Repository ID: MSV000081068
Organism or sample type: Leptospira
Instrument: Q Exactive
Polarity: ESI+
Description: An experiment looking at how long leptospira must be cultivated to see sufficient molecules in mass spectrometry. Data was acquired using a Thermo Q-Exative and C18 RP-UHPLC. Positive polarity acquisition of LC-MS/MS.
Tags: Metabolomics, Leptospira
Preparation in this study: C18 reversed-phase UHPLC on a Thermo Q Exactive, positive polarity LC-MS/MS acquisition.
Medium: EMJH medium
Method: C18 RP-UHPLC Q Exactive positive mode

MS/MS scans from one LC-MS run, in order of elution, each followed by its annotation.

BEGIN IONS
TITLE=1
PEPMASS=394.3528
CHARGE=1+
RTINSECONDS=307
57.070 22 C4H9+
71.086 21 C5H11+
73.029 11 C3H5O2+
80.948 6
85.101 14 C6H13+
89.060 100
90.063 3
107.070 10 C4H11O3+
133.086 48
151.097 8 C6H15O4+
177.112 10
195.123 91 C8H19O5+
196.126 5
349.294 4
376.261 5
377.263 2
377.327 9 C21H45O5+
378.331 3
END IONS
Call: Ion C21H48NO5+, likely [M+NH4]+ of C21H44O5; structure open. Likely class: Organooxygen compounds.
Ranked candidates for C21H44O5 [M+NH4]+: 2-[2-[2-(2-tridecoxyethoxy)ethoxy]ethoxy]ethanol, CCCCCCCCCCCCCOCCOCCOCCOCCO 0.30 | 2-[2-[2-[2-(11-methyldodecoxy)ethoxy]ethoxy]ethoxy]ethanol, CC(C)CCCCCCCCCCOCCOCCOCCOCCO 0.05 | other 0.65

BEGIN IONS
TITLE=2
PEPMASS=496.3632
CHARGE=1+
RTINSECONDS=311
81.070 3
87.044 3
95.086 4 C7H11+
97.101 3
109.101 4
133.101 4
135.117 4 C10H15+
147.117 7 C11H15+
149.133 5 C11H17+
161.133 12 C12H17+
163.148 4 C12H19+
175.148 13 C13H19+
201.164 4
257.226 100 C19H29+
258.230 17
329.247 34
330.251 7
479.337 3
END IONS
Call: Ion C28H50NO6+, likely [M+NH4]+ of C28H46O6; structure open. Likely class: Prenol lipids.
Ranked candidates for C28H46O6 [M+NH4]+: CC(C)C1=CC2=CCC3C(C)(C(=O)OCCOCCOCCOCCO)CCCC3(C)C2CC1 (in silico) 0.07 | C=CC1(C)CCC2C(=CCC3C(C)(C(=O)OCCOCCOCCOCCO)CCCC23C)C1 (in silico) 0.06 | other 0.87

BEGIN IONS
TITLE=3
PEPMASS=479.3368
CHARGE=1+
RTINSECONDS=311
80.948 6
87.044 5 C4H7O2+
95.086 4 C7H11+
97.101 8 C7H13+
105.070 5 C8H9+
109.101 5 C8H13+
111.117 6 C8H15+
133.101 6 C10H13+
147.117 8 C11H15+
149.133 5 C11H17+
161.133 19 C12H17+
163.149 5 C12H19+
175.148 14 C13H19+
201.165 5 C15H21+
229.195 6 C17H25+
257.226 100 C19H29+
258.230 15
329.248 31 C22H33O2+
END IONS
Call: Ion formula C28H47O6+; adduct and structure open. Another ion of the same compound would help confirm this.

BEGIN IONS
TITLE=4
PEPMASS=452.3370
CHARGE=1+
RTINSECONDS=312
81.070 2
95.086 3
97.101 3
109.101 3
111.117 3
121.101 2
133.101 3
135.117 3
147.117 5 C11H15+
149.133 3
161.133 13 C12H17+
163.148 3
175.148 9 C13H19+
201.164 3
229.195 3
257.226 100 C19H29+
258.230 16
329.247 9
END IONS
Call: Ion C26H46NO5+, likely [M+NH4]+ of C26H42O5; structure open. Likely class: Prenol lipids.
Ranked candidates for C26H42O5 [M+NH4]+: CC(C)C1=CC2=CCC3C(C)(C(=O)OCCOCCOCCO)CCCC3(C)C2CC1 0.21 | C=CC1(C)CCC2C(=CCC3C(C)(C(=O)OCCOCCOCCO)CCCC23C)C1 0.18 | other 0.61

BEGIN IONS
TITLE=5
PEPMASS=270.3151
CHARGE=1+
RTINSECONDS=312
57.070 32 C4H9+
61.022 1
71.086 31 C5H11+
80.948 4
82.945 4
83.085 2 C6H11+
85.101 19 C6H13+
222.895 2
229.233 2
270.315 100 C18H40N+ (precursor)
END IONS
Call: Ion formula C18H40N+; adduct and structure open. Likely class: Organonitrogen compounds.

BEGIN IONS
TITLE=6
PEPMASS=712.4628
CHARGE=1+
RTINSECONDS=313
87.044 18 C4H7O2+
89.060 36
97.101 13 C7H13+
105.070 14 C8H9+
111.044 17 C6H7O2+
111.117 24 C8H15+
119.086 12 C9H11+
133.086 20
133.101 12 C10H13+
161.133 35 C12H17+
175.148 23 C13H19+
187.148 12 C14H19+
229.195 24 C17H25+
257.226 100 C19H29+
258.230 12
281.247 23 C18H33O2+
329.248 54 C22H33O2+
330.251 9
END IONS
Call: Precursor ion composition C38H66NO11+; no structure assigned.

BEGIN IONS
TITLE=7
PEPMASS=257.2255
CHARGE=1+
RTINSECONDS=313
69.070 10 C5H9+
80.948 24
81.070 12 C6H9+
88.076 16
95.086 13 C7H11+
97.101 43 C7H13+
102.091 9
105.070 37 C8H9+
111.117 33 C8H15+
119.086 18 C9H11+
123.117 22 C9H15+
133.101 25 C10H13+
135.117 9 C10H15+
149.133 9 C11H17+
161.133 62 C12H17+
175.148 13 C13H19+
229.195 10 C17H25+
257.226 100 C19H29+ (precursor)
END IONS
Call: Ion formula C19H29+; adduct and structure open.

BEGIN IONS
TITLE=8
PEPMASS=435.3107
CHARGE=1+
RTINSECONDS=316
69.070 4
97.101 20 C7H13+
105.070 11 C8H9+
109.101 4
111.117 23 C8H15+
119.086 9 C9H11+
123.117 5 C9H15+
133.086 4
133.101 8 C10H13+
147.116 4
161.133 36 C12H17+
162.136 3
175.148 5 C13H19+
215.180 8 C16H23+
229.195 13 C17H25+
257.226 100 C19H29+
258.230 16
329.247 7 C22H33O2+
END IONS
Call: Ion formula C26H43O5+; adduct and structure open. Another ion of the same compound would help confirm this.

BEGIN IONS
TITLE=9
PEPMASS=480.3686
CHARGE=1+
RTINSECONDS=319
80.948 27
81.070 6 C6H9+
82.945 6
89.060 6
90.977 13
97.101 8 C7H13+
111.117 25 C8H15+
119.085 7 C9H11+
161.133 16 C12H17+
175.148 19 C13H19+
216.183 6
229.196 14 C17H25+
257.226 100 C19H29+
258.230 28
269.247 28
329.249 19
330.252 7
413.265 26
END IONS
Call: Ion C28H50NO5+, likely [M+NH4]+ of C28H46O5; structure open. Likely class: Prenol lipids.

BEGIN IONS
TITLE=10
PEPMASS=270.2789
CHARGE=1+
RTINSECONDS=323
55.055 2
57.070 18 C4H9+
69.070 4 C5H9+
70.065 2 C4H8N+
71.086 19 C5H11+
80.948 4
82.945 3
83.086 3 C6H11+
84.081 1
85.102 4 C6H13+
95.086 1
97.101 2
111.117 1
158.154 21 C9H20NO+
159.158 2
228.232 41 C14H30NO+
229.236 16
270.279 100 C17H36NO+ (precursor)
END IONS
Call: Ion C17H36NO+, likely [M+H]+ of C17H35NO; structure open.

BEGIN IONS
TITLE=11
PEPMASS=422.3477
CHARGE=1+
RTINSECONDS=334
57.070 34 C4H9+
71.086 30 C5H11+
73.029 89 C3H5O2+
80.948 35
82.945 10
85.101 21 C6H13+
89.060 100
90.977 12
109.101 4 C8H13+
133.086 38
158.964 4
177.112 6
184.889 5
195.123 77 C8H19O5+
196.127 4
223.118 6 C9H19O6+
226.952 4
377.325 22 C21H45O5+
END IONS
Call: Ion C22H48NO6+, likely [M+NH4]+ of C22H44O6; structure open. Likely class: Carboxylic acids and derivatives.

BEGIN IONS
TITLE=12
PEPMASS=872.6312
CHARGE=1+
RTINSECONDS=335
69.070 3
81.070 3
83.086 2
87.044 3
89.060 34 C4H9O2+
95.085 3
109.101 2
133.086 20 C6H13O3+
177.112 3
309.278 100 C20H37O2+
310.282 12
END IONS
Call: Ion C44H90NO15+, likely [M+NH4]+ of C44H86O15; structure open.
Ranked candidates for C44H86O15 [M+NH4]+: CCCCCCCCC=CCCCCCCCC(=O)OCCOCCOCCOCCOCCOCCOCCOCCOCCOCCOCCOCCOCCO (in silico) 0.20 | other 0.80

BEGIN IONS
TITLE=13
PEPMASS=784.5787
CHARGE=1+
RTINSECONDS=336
81.070 6 C6H9+
83.086 4
87.044 4
89.060 26 C4H9O2+
95.086 6 C7H11+
109.101 4
133.086 15 C6H13O3+
309.278 100 C20H37O2+
310.282 14
END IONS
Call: Ion C40H82NO13+, likely [M+NH4]+ of C40H78O13; structure open.
Ranked candidates for C40H78O13 [M+NH4]+: CCCCCCCCC=CCCCCCCCC(=O)OCCOCCOCCOCCOCCOCCOCCOCCOCCOCCOCCO (in silico) 0.20 | other 0.80

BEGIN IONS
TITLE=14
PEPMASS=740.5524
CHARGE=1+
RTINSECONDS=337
69.070 3
87.044 3
89.060 24 C4H9O2+
133.086 14 C6H13O3+
309.278 100 C20H37O2+
310.281 14
END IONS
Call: Ion C38H78NO12+, likely [M+NH4]+ of C38H74O12; structure open. Likely class: Fatty Acyls.
Ranked candidates for C38H74O12 [M+NH4]+: CCCCCCCCC=CCCCCCCCC(=O)OCCOCCOCCOCCOCCOCCOCCOCCOCCOCCO (in silico) 0.22 | other 0.78

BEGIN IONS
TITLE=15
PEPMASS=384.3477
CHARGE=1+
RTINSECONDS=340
57.070 22 C4H9+
69.070 26 C5H9+
71.086 19 C5H11+
80.948 41
81.070 17 C6H9+
83.086 37 C6H11+
95.086 29 C7H11+
97.101 43 C7H13+
100.076 11 C5H10NO+
109.101 18 C8H13+
111.117 26 C8H15+
121.101 14 C9H13+
135.117 16 C10H15+
149.133 12 C11H17+
303.304 18 C22H39+
321.314 28
338.341 100 C22H44NO+
339.344 17
END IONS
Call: Ion C23H46NO3+, likely [M+H]+ of C23H45NO3; structure open.
Ranked candidates for C23H45NO3 [M+H]+: 23-amino-23-oxotricosanoic acid, NC(=O)CCCCCCCCCCCCCCCCCCCCCC(=O)O 0.14 | other 0.86

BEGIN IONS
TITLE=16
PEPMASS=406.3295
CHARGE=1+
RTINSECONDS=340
57.070 2
71.086 2
80.948 4
89.060 10
133.086 2
184.889 4
360.324 77 C22H43NNaO+
361.327 17
365.135 9
365.180 2
406.329 100 C23H45NNaO3+ (precursor)
END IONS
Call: Ion C23H45NNaO3+, likely [M+Na]+ of C23H45NO3; structure open. Another ion of the same compound would help confirm this.

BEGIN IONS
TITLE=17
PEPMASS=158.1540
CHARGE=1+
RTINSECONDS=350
57.070 9 C4H9+
58.065 1
60.045 1
64.978 1
90.977 32
100.075 1
102.091 32 C5H12NO+
103.095 1
115.971 1
116.107 1
158.154 100 C9H20NO+ (precursor)
END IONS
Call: Ion C9H20NO+, likely [M+H]+ of C9H19NO; structure open.
Ranked candidates for C9H19NO [M+H]+: 3-methyl-N-(2-methylpropyl)butanamide, CC(C)CNC(=O)CC(C)C 0.04 | N,N-dibutylformamide, CCCCN(C=O)CCCC 0.04 | N-(2-methylpropyl)pentanamide, CCCCC(=O)NCC(C)C 0.04 | other 0.88

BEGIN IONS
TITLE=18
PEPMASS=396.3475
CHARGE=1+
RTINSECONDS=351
57.070 11 C4H9+
69.070 13 C5H9+
80.948 31
83.086 17 C6H11+
89.060 10
93.070 9 C7H9+
95.085 10 C7H11+
97.101 11 C7H13+
107.086 8 C8H11+
121.101 12 C9H13+
163.148 48 C12H19+
181.159 34 C12H21O+
184.889 44
189.141 7
198.185 100 C12H24NO+
216.196 14 C12H26NO2+
224.034 7
379.316 9
END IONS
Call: Ion formula C24H46NO3+; adduct and structure open.

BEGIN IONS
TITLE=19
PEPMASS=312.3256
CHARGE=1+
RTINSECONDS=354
57.070 3 C4H9+
60.045 1 C2H6NO+
71.049 2 C4H7O+
71.086 1 C5H11+
73.029 1
80.948 3
85.101 1
88.076 18 C4H10NO+
89.079 1
107.967 1
184.889 1
239.148 1
270.278 4 C17H36NO+
271.283 2
312.326 100 C20H42NO+ (precursor)
END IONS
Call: Ion C20H42NO+, likely [M+H]+ of C20H41NO; structure open.
Ranked candidates for C20H41NO [M+H]+: N-hexadecylbutanamide, CCCCCCCCCCCCCCCCNC(=O)CCC 0.35 | N-hexadecyl-2-methylpropanamide, CCCCCCCCCCCCCCCCNC(=O)C(C)C 0.04 | other 0.61

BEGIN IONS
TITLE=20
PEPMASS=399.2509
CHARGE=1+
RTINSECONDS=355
55.055 27 C4H7+
57.070 87 C4H9+
64.978 6
80.948 27
82.945 7
83.086 38 C6H11+
83.090 5
89.060 6 C4H9O2+
98.985 7 H4O4P+
101.096 51 C6H13O+
143.010 16 C2H8O5P+
184.889 10
199.073 100 C6H16O5P+
242.848 5
299.160 33
300.166 5
END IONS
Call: Tri(butoxyethyl)phosphate, CCCCOCCOP(=O)(OCCOCCCC)OCCOCCCC or a close isomer (C18H39O7P, [M+H]+). Likely class: Organic phosphoric acids and derivatives.
Ranked candidates for C18H39O7P [M+H]+: Tri(butoxyethyl)phosphate, CCCCOCCOP(=O)(OCCOCCCC)OCCOCCCC 0.48 | other 0.52

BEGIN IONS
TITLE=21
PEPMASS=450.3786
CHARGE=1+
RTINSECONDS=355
57.070 31 C4H9+
71.086 39 C5H11+
73.029 78 C3H5O2+
80.948 20
85.101 23 C6H13+
89.060 100
119.899 4
133.086 45
151.096 5 C6H15O4+
177.111 8
195.123 80 C8H19O5+
301.167 5
303.148 4
377.719 5
394.243 5
405.355 17
439.760 5
END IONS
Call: Ion C24H52NO6+, likely [M+NH4]+ of C24H48O6; structure open. Likely class: Carboxylic acids and derivatives.
Ranked candidates for C24H48O6 [M+NH4]+: CCCCCCCCCCCCCCCOCCOCCOCCOCCOC=O (in silico) 0.20 | other 0.80

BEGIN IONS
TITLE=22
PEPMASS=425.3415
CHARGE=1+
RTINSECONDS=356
57.070 3
80.948 18
89.060 3
95.086 4 C7H11+
109.064 3
177.164 28 C13H21+
178.168 3
187.148 7 C14H19+
215.143 69 C15H19O+
216.146 8
217.159 29 C15H21O+
218.163 3
282.278 3
299.235 10
311.236 9 C22H31O+
407.331 100 C29H43O+
408.334 23
425.341 46 C29H45O2+ (precursor)
END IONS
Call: Ion formula C29H45O2+; adduct and structure open.

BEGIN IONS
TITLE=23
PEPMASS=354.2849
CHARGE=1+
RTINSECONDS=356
57.071 2
59.050 17 C3H7O+
80.948 4
84.025 2
87.044 5 C4H7O2+
97.100 3
101.096 2
103.075 100 C5H11O2+
119.070 4
163.133 4
269.251 3
308.900 10
312.326 4
343.989 3
END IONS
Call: Ion C17H40NO6+, likely [M+NH4]+ of C17H36O6; structure open. Likely class: Organooxygen compounds.
Ranked candidates for C17H36O6 [M+NH4]+: CCCCOCCOCCOCOCCOCCOCCCC 0.24 | other 0.76
